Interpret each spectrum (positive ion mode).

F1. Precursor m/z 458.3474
85.102 / 250 C6H13+
89.060 / 974
121.065 / 1000 C8H9O+
133.086 / 726
154.123 / 223 C9H16NO+
165.091 / 622 C10H13O2+
209.117 / 251 C12H17O3+
247.206 / 240 C17H27O+
291.231 / 229
315.180 / 979 C16H27O6+
Best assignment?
Composition C25H48NO6+; not identified further. Retention time: 637 s.

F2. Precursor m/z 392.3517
81.071 / 87 C6H9+
83.086 / 98 C6H11+
91.055 / 157 C7H7+
93.070 / 1000 C7H9+
95.050 / 96 C6H7O+
110.097 / 426 C7H12N+
111.081 / 364 C7H11O+
128.107 / 969 C7H14NO+
247.242 / 84
282.279 / 235
Which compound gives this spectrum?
Composition C25H46NO2+; not identified further. Retention time: 690 s.

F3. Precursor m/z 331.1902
93.070 / 434 C7H9+
95.086 / 713 C7H11+
107.086 / 459 C8H11+
119.086 / 522 C9H11+
135.117 / 570 C10H15+
267.174 / 524 C19H23O+ loss of CH2O2 + H2O
285.185 / 437
295.169 / 1000 C20H23O2+ loss of 2 H2O
313.180 / 896 C20H25O3+ loss of H2O
331.190 / 573 C20H27O4+ (precursor)
What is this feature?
Level 3: related to the [M+H-H2O]+ ion of Gitoxigenin, CC12CCC(O)CC1CCC1C2CCC2(C)C(C3=CC(=O)OC3)C(O)CC12O, with -C3H6 (-42.0470 Da). 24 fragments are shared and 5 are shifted. That gives C20H27O4+. Treat the relationship as a lead only. Retention time: 593 s.

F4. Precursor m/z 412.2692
93.070 / 418 C7H9+
95.086 / 427 C7H11+
135.117 / 826 C10H15+
137.096 / 577 C9H13O+
140.107 / 771
145.101 / 772 C11H13+
154.123 / 840 C9H16NO+
163.112 / 1000 C11H15O+
181.123 / 870 C11H17O2+
299.201 / 426 C20H27O2+
Best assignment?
Composition C22H38NO6+; not identified further. Retention time: 570 s.

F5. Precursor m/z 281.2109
81.071 / 786 C6H9+
93.070 / 428 C7H9+
95.086 / 1000 C7H11+
107.086 / 543 C8H11+
109.102 / 850 C8H13+
119.086 / 498 C9H11+
121.101 / 575 C9H13+
123.117 / 471 C9H15+
175.075 / 428
263.142 / 492
What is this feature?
Composition C17H29O3+; not identified further. Retention time: 600 s.

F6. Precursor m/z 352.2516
81.070 / 252 C6H9+
95.086 / 278 C7H11+
109.102 / 184 C8H13+
124.007 / 688 C2H6NO3S+
213.148 / 209
252.269 / 153 C17H34N+ loss of H4O4S
311.126 / 254
317.212 / 130
334.241 / 1000 C17H36NO3S+ loss of H2O
352.252 / 289 C17H38NO4S+ (precursor)
What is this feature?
C17H38NO4S+; most likely C17H37NO4S as [M+H]+. No structure assigned. Retention time: 570 s.
Ranked candidates for C17H37NO4S [M+H]+: Capnine, CC(C)CCCCCCCCCCCC(O)C(N)CS(=O)(=O)O, p=0.30; CCCCCCCCCCCCCCC(O)C(N)CS(=O)(=O)O (in silico), p=0.08; other, p=0.62

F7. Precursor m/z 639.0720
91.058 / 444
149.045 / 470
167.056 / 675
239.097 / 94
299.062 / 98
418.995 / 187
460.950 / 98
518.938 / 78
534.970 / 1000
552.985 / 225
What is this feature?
No annotation. Retention time: 673 s.

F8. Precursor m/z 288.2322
88.113 / 66 C5H14N+
91.055 / 53 C7H7+
109.102 / 39 C8H13+
117.070 / 595 C9H9+
119.086 / 35 C9H11+
131.086 / 216 C10H11+
173.133 / 222 C13H17+
175.148 / 45 C13H19+
270.193 / 41
288.233 / 1000 C19H30NO+ (precursor)
Identity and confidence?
Composition C19H30NO+; not identified further. Retention time: 597 s.

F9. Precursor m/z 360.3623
81.071 / 18 C6H9+
91.055 / 452 C7H7+
93.070 / 16
95.086 / 26 C7H11+
107.086 / 15
109.101 / 25 C8H13+
129.073 / 27
154.122 / 21
268.300 / 262 C18H38N+ loss of C7H8
360.363 / 1000 C25H46N+ (precursor)
Annotation?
[M]+ of C25H46N: Cetalkonium, CCCCCCCCCCCCCCCC[N+](C)(C)Cc1ccccc1, or an isomer much like it. Class: Benzene and substituted derivatives. Retention time: 591 s.
Ranked candidates for C25H46N [M]+: Cetalkonium, CCCCCCCCCCCCCCCC[N+](C)(C)Cc1ccccc1, p=0.92; other, p=0.08

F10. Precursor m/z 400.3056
89.060 / 456
93.070 / 119 C7H9+
121.065 / 659 C8H9O+
133.086 / 203
165.091 / 400 C10H13O2+
199.073 / 178
201.149 / 109 C11H21O3+
229.179 / 278
271.154 / 1000 C14H23O5+
320.256 / 136
Which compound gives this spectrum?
Composition C22H42NO5+; not identified further. Retention time: 616 s.

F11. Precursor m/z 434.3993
79.055 / 201 C6H7+
93.070 / 561 C7H9+
95.086 / 139 C7H11+
121.101 / 665 C9H13+
138.128 / 832 C9H16N+
152.143 / 925 C10H18N+
153.127 / 1000 C10H17O+
170.154 / 754 C10H20NO+
172.133 / 142 C9H18NO2+
402.374 / 160 C27H48NO+ loss of CH4O
What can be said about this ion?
Tentative composition C28H52NO2+. Retention time: 729 s.

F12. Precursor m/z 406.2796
111.008 / 42 C5H3O3+
129.018 / 1000 C5H5O4+
139.002 / 30
157.013 / 63 C6H5O5+
167.056 / 26
185.081 / 750 C9H13O4+
223.064 / 62
225.043 / 51
259.154 / 229 C13H23O5+
299.062 / 41
Best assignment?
C20H40NO7+; most likely C20H36O7 as [M+NH4]+. No structure assigned. Class: Carboxylic acids and derivatives. Retention time: 618 s.
Ranked candidates for C20H36O7 [M+NH4]+: CCCCCCOC(=O)C(O)(CC(=O)OCCCC)CC(=O)OCCCC, p=0.28; CCCCCCOC(=O)CC(O)(CC(=O)OCCCC)C(=O)OCCCC (in silico), p=0.15; tributyl 2-ethoxypropane-1,2,3-tricarboxylate, CCCCOC(=O)CC(CC(=O)OCCCC)(OCC)C(=O)OCCCC, p=0.04; other, p=0.53

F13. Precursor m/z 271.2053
109.102 / 201 C8H13+
159.081 / 35 C11H11O+
159.117 / 47 C12H15+
161.096 / 32 C11H13O+
163.112 / 43 C11H15O+
187.112 / 377 C13H15O+ loss of C6H12
201.127 / 28 C14H17O+ loss of C5H10
215.143 / 80 C15H19O+ loss of C4H8
253.195 / 47 C19H25+ loss of H2O
271.206 / 1000 C19H27O+ (precursor)
Annotation?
Composition C19H27O+; not identified further. Retention time: 648 s.

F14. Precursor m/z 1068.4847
87.045 / 135 C4H7O2+
155.070 / 1000 C8H11O3+
173.081 / 76 C8H13O4+
191.092 / 35
241.108 / 140 C12H17O5+
253.290 / 23
259.118 / 143 C12H19O6+
327.145 / 32
345.155 / 100 C16H25O8+
431.195 / 48
What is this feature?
C48H78NO25+; most likely C48H74O25 as [M+NH4]+. No structure assigned. Class: Carboxylic acids and derivatives. Retention time: 592 s.
Ranked candidates for C48H74O25 [M+NH4]+: CC(O)CC(=O)OC(C)CC(=O)OC(C)CC(=O)OC(C)CC(=O)OC(C)CC(=O)OC(C)CC(=O)OC(C)CC(=O)OC(C)CC(=O)OC(C)CC(=O)OC(C)CC(=O)OC(C)CC(=O)OC(C)CC(=O)O (in silico), p=0.21; other, p=0.79

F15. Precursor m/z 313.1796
81.071 / 242 C6H9+
93.070 / 245 C7H9+
95.086 / 397 C7H11+
109.102 / 209 C8H13+
133.101 / 211 C10H13+
267.174 / 302
277.216 / 218
295.170 / 694 C20H23O2+ loss of H2O
295.227 / 210
313.180 / 1000 C20H25O3+ (precursor)
Best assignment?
Composition C20H25O3+; not identified further. Retention time: 586 s.

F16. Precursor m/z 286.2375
81.071 / 196 C6H9+
95.086 / 259 C7H11+
109.102 / 193 C8H13+
121.101 / 199 C9H13+
135.117 / 193 C10H15+
208.206 / 181 C14H26N+ loss of C2H6O3
215.180 / 162 C16H23+ loss of H9NO3
251.201 / 725 C16H27O2+ loss of H2O + NH3
254.211 / 1000 C15H28NO2+ loss of CH4O
269.211 / 255 C16H29O3+ loss of NH3
Best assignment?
Composition C16H32NO3+; not identified further. Retention time: 587 s.

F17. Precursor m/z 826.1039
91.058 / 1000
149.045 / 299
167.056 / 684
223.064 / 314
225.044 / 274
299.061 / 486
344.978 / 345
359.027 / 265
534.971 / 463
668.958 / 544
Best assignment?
No annotation. Retention time: 656 s.

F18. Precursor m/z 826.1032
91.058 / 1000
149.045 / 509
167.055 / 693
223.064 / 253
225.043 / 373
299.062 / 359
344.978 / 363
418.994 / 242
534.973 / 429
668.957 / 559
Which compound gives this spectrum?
No confident match or formula. Retention time: 668 s.

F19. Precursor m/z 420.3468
95.086 / 261 C7H11+
97.102 / 116 C7H13+
109.102 / 142 C8H13+
140.107 / 700 C8H14NO+
142.123 / 149 C8H16NO+
158.118 / 569 C8H16NO2+
183.138 / 118 C11H19O2+
199.133 / 1000 C11H19O3+
327.252 / 121
420.352 / 236 C26H46NO3+ (precursor)
Which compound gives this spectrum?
C26H46NO3+; most likely C26H45NO3 as [M+H]+. No structure assigned. Retention time: 655 s.

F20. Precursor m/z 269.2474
81.070 / 300 C6H9+
83.086 / 160 C6H11+
95.086 / 421 C7H11+
97.102 / 114 C7H13+
109.102 / 250 C8H13+
135.117 / 116 C10H15+
213.128 / 279
227.143 / 111
228.232 / 164
269.248 / 1000 C17H33O2+ (precursor)
Annotation?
Composition C17H33O2+; not identified further. Retention time: 633 s.

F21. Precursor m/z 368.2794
81.071 / 304 C6H9+
89.060 / 258
95.086 / 355 C7H11+
140.107 / 337
154.123 / 1000 C9H16NO+
172.133 / 515 C9H18NO2+
315.232 / 260 C21H31O2+ loss of 2 H2O + NH3
332.221 / 526
333.243 / 306 C21H33O3+ loss of H2O + NH3
350.324 / 300
Identity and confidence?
Composition C21H38NO4+; not identified further. Retention time: 555 s.

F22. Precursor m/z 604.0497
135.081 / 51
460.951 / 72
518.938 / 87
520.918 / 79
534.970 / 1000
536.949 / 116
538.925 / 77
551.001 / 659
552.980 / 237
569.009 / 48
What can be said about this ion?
No annotation. Retention time: 578 s.

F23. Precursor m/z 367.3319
81.071 / 33 C6H9+
83.086 / 55 C6H11+
93.070 / 31 C7H9+
107.086 / 29 C8H11+
156.175 / 551 C10H22N+
166.159 / 105 C11H20N+
183.185 / 41
212.165 / 74 C12H22NO2+
349.321 / 470 C22H41N2O+ loss of H2O
367.332 / 1000 C22H43N2O2+ (precursor)
Annotation?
Composition C22H43N2O2+; not identified further. Retention time: 549 s.

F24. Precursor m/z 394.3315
84.081 / 82 C5H10N+
85.102 / 48 C6H13+
89.060 / 209
95.050 / 37
95.086 / 55 C7H11+
112.076 / 1000 C6H10NO+
130.086 / 747 C6H12NO2+
133.086 / 88
195.123 / 130
377.327 / 43
What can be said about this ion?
C24H44NO3+; most likely C24H43NO3 as [M+H]+. No structure assigned. Retention time: 660 s.

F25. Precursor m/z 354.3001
81.070 / 36 C6H9+
95.086 / 65 C7H11+
107.086 / 32
109.102 / 196 C8H13+
111.117 / 33
119.086 / 45
137.096 / 57 C9H13O+
154.123 / 1000 C9H16NO+
172.133 / 914 C9H18NO2+
318.241 / 185
What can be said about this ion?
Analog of GABA-C12:0 (CCCCCCCCCCCC(=O)NCCCC(=O)O); mass difference +68.0626, +C5H8. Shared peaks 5, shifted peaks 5. Ion C21H40NO3+, neutral C21H39NO3. The link is tentative. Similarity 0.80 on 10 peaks. Retention time: 627 s.

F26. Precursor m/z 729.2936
195.063 / 461 C8H12NaO4+
213.074 / 109 C8H14NaO5+
281.100 / 709 C12H18NaO6+
299.110 / 134 C12H20NaO7+
367.136 / 419 C16H24NaO8+
385.146 / 137
453.172 / 220
471.184 / 87 C20H32NaO11+
539.209 / 109
729.294 / 1000 C32H50NaO17+ (precursor)
Which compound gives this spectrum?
C32H50NaO17+; most likely C32H50O17 as [M+Na]+. No structure assigned. Class: Carboxylic acids and derivatives. Retention time: 537 s.
Ranked candidates for C32H50O17 [M+Na]+: CC(O)CC(=O)OC(C)CC(=O)OC(C)CC(=O)OC(C)CC(=O)OC(C)CC(=O)OC(C)CC(=O)OC(C)CC(=O)OC(C)CC(=O)O (in silico), p=0.23; other, p=0.77

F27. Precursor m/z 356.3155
81.070 / 366 C6H9+
83.086 / 396 C6H11+
95.086 / 751 C7H11+
97.102 / 316 C7H13+
109.101 / 755 C8H13+
127.112 / 757 C8H15O+
175.148 / 869 C13H19+
193.159 / 494 C13H21O+
212.201 / 724 C13H26NO+
228.196 / 1000 C13H26NO2+
Identity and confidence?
Composition C21H42NO3+; not identified further. Retention time: 652 s.

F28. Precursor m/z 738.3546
83.050 / 441 C5H7O+
87.045 / 224 C4H7O2+
101.060 / 111 C5H9O2+
105.055 / 46 C4H9O3+
155.070 / 1000 C8H11O3+
169.086 / 185 C9H13O3+
173.081 / 136 C8H13O4+
241.107 / 69 C12H17O5+
259.117 / 182
345.156 / 105 C16H25O8+
Identity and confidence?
C33H56NO17+; most likely C33H52O17 as [M+NH4]+. No structure assigned. Class: Carboxylic acids and derivatives. Retention time: 557 s.

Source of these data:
Source given for the study: environmental samples
Mass spectrometer: Q Exactive
Study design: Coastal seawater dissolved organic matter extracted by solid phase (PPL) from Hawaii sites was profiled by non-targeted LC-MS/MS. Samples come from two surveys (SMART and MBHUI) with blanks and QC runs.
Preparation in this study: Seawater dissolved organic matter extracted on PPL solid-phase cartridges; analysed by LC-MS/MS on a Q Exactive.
Sample metadata: extract: PPL solid phase extraction; material: seawater dissolved organic matter (PPL extract); setting: coastal survey (MBHUI)
Study: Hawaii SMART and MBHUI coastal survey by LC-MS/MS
Keywords: DOM, Hawaii, Non-targeted LC-MS/MS
